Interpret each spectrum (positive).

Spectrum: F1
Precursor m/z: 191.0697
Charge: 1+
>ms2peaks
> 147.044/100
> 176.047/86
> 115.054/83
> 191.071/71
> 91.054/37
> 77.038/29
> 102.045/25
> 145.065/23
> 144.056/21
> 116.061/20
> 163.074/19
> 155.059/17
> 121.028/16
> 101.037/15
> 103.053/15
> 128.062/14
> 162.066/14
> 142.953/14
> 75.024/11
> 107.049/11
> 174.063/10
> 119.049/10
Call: Ion formula C11H11O3+; adduct and structure open. tR 2.4 min.
Peak assignments: 77.038 C6H5+ | 91.054 C7H7+ | 107.049 C7H7O+ | 115.054 C9H7+ | 116.061 C9H8+• | 119.049 C8H7O+ | 121.028 C7H5O2+ | 128.062 C10H8+• | 144.056 C10H8O+• | 145.065 C10H9O+ | 147.044 C9H7O2+ | 176.047 C10H8O3+• | 191.071 precursor

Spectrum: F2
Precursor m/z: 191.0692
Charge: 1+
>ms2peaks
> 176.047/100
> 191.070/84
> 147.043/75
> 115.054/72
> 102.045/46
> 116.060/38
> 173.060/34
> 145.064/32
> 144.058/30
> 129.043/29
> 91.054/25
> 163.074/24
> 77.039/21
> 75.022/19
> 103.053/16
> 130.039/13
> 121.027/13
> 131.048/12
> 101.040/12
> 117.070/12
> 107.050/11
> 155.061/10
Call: Ion C11H11O3+, likely [M+H]+ of C11H10O3; structure open. tR 2.5 min.
Peak assignments: 77.039 C6H5+ | 91.054 C7H7+ | 102.045 C8H6+• | 103.053 C8H7+ | 115.054 C9H7+ | 117.070 C9H9+ | 131.048 C9H7O+ | 144.058 C10H8O+• | 145.064 C10H9O+ | 147.043 C9H7O2+ | 163.074 C10H11O2+ | 173.060 C11H9O2+ | 176.047 C10H8O3+• | 191.070 precursor

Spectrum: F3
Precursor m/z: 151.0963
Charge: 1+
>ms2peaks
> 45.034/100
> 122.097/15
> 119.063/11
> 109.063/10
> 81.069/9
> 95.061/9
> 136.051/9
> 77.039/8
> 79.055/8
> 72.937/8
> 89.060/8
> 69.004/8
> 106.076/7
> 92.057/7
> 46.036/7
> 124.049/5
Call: Ion C6H15O4+, likely [M+H]+ of C6H14O4; structure open. tR 2.5 min.
Chance of each structure for C6H14O4 [M+H]+: Triethylene glycol, OCCOCCOCCO 36% | none of these 64%
Peak assignments: 45.034 C2H5O+ | 89.060 C4H9O2+

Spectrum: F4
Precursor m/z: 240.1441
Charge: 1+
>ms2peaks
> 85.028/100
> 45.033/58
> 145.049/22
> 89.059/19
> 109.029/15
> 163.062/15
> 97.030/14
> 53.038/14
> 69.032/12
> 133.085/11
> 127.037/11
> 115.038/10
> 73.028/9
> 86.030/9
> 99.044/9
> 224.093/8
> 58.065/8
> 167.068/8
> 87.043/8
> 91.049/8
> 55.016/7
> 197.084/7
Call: Ion C9H22NO6+, likely [M+NH4]+ of C9H18O6; structure open. tR 2.5 min.
Chance of each structure for C9H18O6 [M+NH4]+: 2-(hydroxymethyl)-6-propan-2-yloxyoxane-3,4,5-triol, CC(C)OC1OC(CO)C(O)C(O)C1O 33% | 2-(hydroxymethyl)-6-propoxyoxane-3,4,5-triol, CCCOC1OC(CO)C(O)C(O)C1O 22% | none of these 45%
Peak assignments: 45.033 C2H5O+ | 53.038 C4H5+ | 73.028 C3H5O2+ | 85.028 C4H5O2+ | 87.043 C4H7O2+ | 89.059 C4H9O2+ | 99.044 C5H7O2+ | 109.029 C6H5O2+ | 115.038 C5H7O3+ | 133.085 C6H13O3+ | 145.049 C6H9O4+

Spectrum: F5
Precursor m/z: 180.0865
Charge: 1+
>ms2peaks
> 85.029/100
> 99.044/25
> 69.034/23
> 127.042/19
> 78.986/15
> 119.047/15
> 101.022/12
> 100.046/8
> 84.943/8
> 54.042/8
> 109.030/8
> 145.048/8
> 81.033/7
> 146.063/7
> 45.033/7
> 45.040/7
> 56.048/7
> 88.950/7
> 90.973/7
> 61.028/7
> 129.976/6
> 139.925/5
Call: Ion formula C6H14NO5+; adduct and structure open. tR 2.3 min.
Peak assignments: 45.033 C2H5O+ | 56.048 C3H6N+ | 61.028 C2H5O2+ | 81.033 C5H5O+ | 85.029 C4H5O2+ | 99.044 C5H7O2+ | 101.022 C4H5O3+

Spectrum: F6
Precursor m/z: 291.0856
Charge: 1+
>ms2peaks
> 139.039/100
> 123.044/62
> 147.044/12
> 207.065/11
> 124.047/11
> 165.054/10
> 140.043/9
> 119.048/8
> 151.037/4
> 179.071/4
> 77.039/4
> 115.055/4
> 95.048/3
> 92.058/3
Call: C15H14O6, seen as [M+H]+. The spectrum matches epicatechin, Oc1cc(O)c2c(c1)OC(c1ccc(O)c(O)c1)C(O)C2 (MSI level 2). Ambiguous: 3`,4,4`,5,7-Pentahydroxyflavan (Oc1cc(O)c2c(c1)OC(c1ccc(O)c(O)c1)CC2O) fits too. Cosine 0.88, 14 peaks. tR 2.4 min.
Peak assignments: 119.048 C8H7O+ | 123.044 C7H7O2+ | 139.039 C7H7O3+ | 147.044 C9H7O2+ | 165.054 C9H9O3+ | 207.065 C11H11O4+

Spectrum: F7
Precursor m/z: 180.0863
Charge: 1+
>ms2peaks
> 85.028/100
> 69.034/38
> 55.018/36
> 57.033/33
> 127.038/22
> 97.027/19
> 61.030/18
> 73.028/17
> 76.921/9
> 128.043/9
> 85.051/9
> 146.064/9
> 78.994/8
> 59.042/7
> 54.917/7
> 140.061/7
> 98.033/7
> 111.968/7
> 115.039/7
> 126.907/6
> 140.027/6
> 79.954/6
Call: Ion formula C6H14NO5+; adduct and structure open. tR 1.9 min.
Peak assignments: 55.018 C3H3O+ | 57.033 C3H5O+ | 69.034 C4H5O+ | 73.028 C3H5O2+ | 85.028 C4H5O2+ | 97.027 C5H5O2+ | 115.039 C5H7O3+

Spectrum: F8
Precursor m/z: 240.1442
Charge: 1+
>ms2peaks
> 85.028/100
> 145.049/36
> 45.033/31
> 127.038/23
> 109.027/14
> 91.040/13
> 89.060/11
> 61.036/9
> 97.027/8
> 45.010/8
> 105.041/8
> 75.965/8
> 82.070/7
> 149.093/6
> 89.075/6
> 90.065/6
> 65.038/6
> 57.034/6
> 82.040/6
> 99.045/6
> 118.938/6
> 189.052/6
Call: Ion C9H22NO6+, likely [M+NH4]+ of C9H18O6; structure open. tR 2.5 min.
Chance of each structure for C9H18O6 [M+NH4]+: 2-(hydroxymethyl)-6-propan-2-yloxyoxane-3,4,5-triol, CC(C)OC1OC(CO)C(O)C(O)C1O 32% | 2-(hydroxymethyl)-6-propoxyoxane-3,4,5-triol, CCCOC1OC(CO)C(O)C(O)C1O 22% | none of these 46%
Peak assignments: 45.033 C2H5O+ | 57.034 C3H5O+ | 65.038 C5H5+ | 85.028 C4H5O2+ | 89.060 C4H9O2+ | 91.040 C3H7O3+ | 127.038 C6H7O3+ | 145.049 C6H9O4+

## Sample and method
Organism: Nepenthes x ventrata
Mass spectrometer: Bruker Daltonics maXis series
Sample metadata: time: 72 h; material: leaf blade; treatment: fed Drosophila melanogaster; method: diluted 1:10 injection, positive mode; extract: non-polar (MTBE)
Study: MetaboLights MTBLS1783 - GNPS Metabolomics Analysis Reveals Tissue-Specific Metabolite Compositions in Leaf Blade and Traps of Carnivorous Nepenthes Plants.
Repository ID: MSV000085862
